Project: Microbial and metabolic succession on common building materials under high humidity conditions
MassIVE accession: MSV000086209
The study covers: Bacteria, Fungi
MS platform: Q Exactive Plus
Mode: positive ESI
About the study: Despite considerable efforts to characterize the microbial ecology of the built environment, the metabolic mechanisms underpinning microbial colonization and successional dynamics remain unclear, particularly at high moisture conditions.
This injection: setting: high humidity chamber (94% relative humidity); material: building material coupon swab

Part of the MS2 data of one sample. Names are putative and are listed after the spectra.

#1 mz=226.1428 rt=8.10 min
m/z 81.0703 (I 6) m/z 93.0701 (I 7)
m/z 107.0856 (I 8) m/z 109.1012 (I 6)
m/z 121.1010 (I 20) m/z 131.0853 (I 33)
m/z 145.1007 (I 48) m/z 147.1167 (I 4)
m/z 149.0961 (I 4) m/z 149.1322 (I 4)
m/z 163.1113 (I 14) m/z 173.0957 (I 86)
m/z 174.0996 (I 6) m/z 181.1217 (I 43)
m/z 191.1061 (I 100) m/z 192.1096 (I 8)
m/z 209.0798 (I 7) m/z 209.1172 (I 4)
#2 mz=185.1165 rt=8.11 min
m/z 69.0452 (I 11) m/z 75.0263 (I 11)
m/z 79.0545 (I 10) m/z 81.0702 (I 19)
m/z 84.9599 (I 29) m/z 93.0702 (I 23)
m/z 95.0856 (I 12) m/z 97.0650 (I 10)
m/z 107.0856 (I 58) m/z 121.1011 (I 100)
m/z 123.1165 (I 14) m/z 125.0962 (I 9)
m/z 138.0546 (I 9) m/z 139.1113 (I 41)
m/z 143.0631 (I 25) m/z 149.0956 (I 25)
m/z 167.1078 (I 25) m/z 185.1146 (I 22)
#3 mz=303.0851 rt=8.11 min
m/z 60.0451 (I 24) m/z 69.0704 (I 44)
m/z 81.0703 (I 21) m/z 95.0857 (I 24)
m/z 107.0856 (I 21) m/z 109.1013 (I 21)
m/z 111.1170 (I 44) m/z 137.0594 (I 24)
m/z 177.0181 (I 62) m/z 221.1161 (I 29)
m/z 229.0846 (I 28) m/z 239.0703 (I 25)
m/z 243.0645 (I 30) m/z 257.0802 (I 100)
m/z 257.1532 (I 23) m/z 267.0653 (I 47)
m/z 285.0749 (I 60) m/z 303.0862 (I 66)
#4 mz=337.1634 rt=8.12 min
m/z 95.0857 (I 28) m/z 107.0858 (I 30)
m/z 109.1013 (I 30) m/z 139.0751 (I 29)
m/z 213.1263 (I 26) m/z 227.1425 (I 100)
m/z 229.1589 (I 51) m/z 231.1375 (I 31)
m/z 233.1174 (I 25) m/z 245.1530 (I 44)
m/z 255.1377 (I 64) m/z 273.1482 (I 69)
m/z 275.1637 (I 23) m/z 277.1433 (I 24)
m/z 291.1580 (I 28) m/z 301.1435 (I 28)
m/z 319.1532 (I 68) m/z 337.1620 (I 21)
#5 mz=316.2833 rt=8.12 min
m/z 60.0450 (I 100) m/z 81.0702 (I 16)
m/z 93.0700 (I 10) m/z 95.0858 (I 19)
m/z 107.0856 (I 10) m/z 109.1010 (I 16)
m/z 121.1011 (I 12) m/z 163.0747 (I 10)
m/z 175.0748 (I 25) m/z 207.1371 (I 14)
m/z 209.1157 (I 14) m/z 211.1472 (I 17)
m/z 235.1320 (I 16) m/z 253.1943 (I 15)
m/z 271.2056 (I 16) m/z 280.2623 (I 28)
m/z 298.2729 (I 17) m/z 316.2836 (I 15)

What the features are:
1 (226.1428): Ion formula C12H20NO3+; adduct and structure open. Estimated probability 1.00.
Assigned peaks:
- 209.1172: C12H17O3+ loss of NH3
- 191.1061: C12H15O2+ loss of H2O + NH3
- 181.1217: C11H17O2+ loss of CH3NO
- 173.0957: C12H13O+ loss of 2 H2O + NH3
- 163.1113: C11H15O+ loss of CH5NO2
- 149.1322: C11H17+ loss of CH3NO3
- 149.0961: C10H13O+ loss of C2H7NO2
- 147.1167: C11H15+ loss of CH5NO3
- 145.1007: C11H13+ loss of CH7NO3
- 131.0853: C10H11+ loss of C2H9NO3
- 121.1010: C9H13+ loss of C3H7NO3
- 109.1012: C8H13+ loss of C4H7NO3
- 107.0856: C8H11+ loss of C4H9NO3
- 93.0701: C7H9+ loss of C5H11NO3
- 81.0703: C6H9+ loss of C6H11NO3
2 (185.1165): Likely formula C10H16O3 ([M+H]+, ion C10H17O3+). Estimated probability 0.82.
Assigned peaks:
- 149.0956: C10H13O+ loss of 2 H2O
- 139.1113: C9H15O+ loss of CH2O2
- 125.0962: C8H13O+ loss of C2H4O2
- 123.1165: C9H15+ loss of CH2O3
- 121.1011: C9H13+ loss of CH2O2 + H2O
- 107.0856: C8H11+ loss of C2H6O3
- 97.0650: C6H9O+ loss of C4H8O2
- 95.0856: C7H11+ loss of C3H6O3
- 93.0702: C7H9+ loss of C3H8O3
- 81.0702: C6H9+ loss of C4H8O3
- 79.0545: C6H7+ loss of C4H10O3
3 (303.0851): Likely formula C16H14O6 ([M+H]+, ion C16H15O6+). Estimated probability 0.90.
Candidates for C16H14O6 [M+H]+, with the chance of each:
- 0.07 Oc1ccc2c(c1)COC21Cc2cc(O)c(O)cc2C(O)O1
- 0.05 2,5,7-trihydroxy-4'-methoxyisoflavanone, COc1ccc(C2C(=O)c3c(O)cc(O)cc3OC2O)cc1
- 0.03 Nanaomycin A, CC1OC(CC(=O)O)CC2=C1C(=O)c1c(O)cccc1C2=O
- 0.85 none of these
Assigned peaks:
- 303.0862: precursor
- 285.0749: C16H13O5+ loss of H2O
- 267.0653: C16H11O4+ loss of 2 H2O
- 257.0802: C15H13O4+ loss of CH2O2
- 243.0645: C14H11O4+ loss of C2H4O2
- 239.0703: C15H11O3+ loss of CH2O2 + H2O
- 229.0846: C14H13O3+ loss of C2H2O3
- 177.0181: C9H5O4+ loss of C7H10O2
- 137.0594: C8H9O2+ loss of C8H6O4
- 107.0856: C8H11+ loss of C8H4O6
- 81.0703: C6H9+
- 69.0704: C5H9+
4 (337.1634): Likely formula C18H24O6 ([M+H]+, ion C18H25O6+).
Assigned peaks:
- 337.1620: precursor
- 319.1532: C18H23O5+ loss of H2O
- 301.1435: C18H21O4+ loss of 2 H2O
- 291.1580: C17H23O4+ loss of CH2O2
- 277.1433: C16H21O4+ loss of C2H4O2
- 275.1637: C17H23O3+ loss of CH2O3
- 273.1482: C17H21O3+ loss of CH2O2 + H2O
- 255.1377: C17H19O2+ loss of CH6O4
- 245.1530: C16H21O2+ loss of C2H4O4
- 233.1174: C14H17O3+ loss of C4H8O3
- 231.1375: C15H19O2+ loss of C3H6O4
- 229.1589: C16H21O+ loss of C2H4O5
- 227.1425: C16H19O+ loss of C2H6O5
- 213.1263: C15H17O+ loss of C3H8O5
- 139.0751: C8H11O2+ loss of C10H14O4
- 109.1013: C8H13+
- 107.0858: C8H11+
- 95.0857: C7H11+
5 (316.2833): Ion formula C18H38NO3+; adduct and structure open. Estimated probability 0.99.
Assigned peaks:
- 316.2836: precursor
- 298.2729: C18H36NO2+ loss of H2O
- 280.2623: C18H34NO+ loss of 2 H2O
- 121.1011: C9H13+ loss of C9H25NO3
- 109.1010: C8H13+
- 107.0856: C8H11+
- 95.0858: C7H11+
- 93.0700: C7H9+
- 81.0702: C6H9+
- 60.0450: C2H6NO+
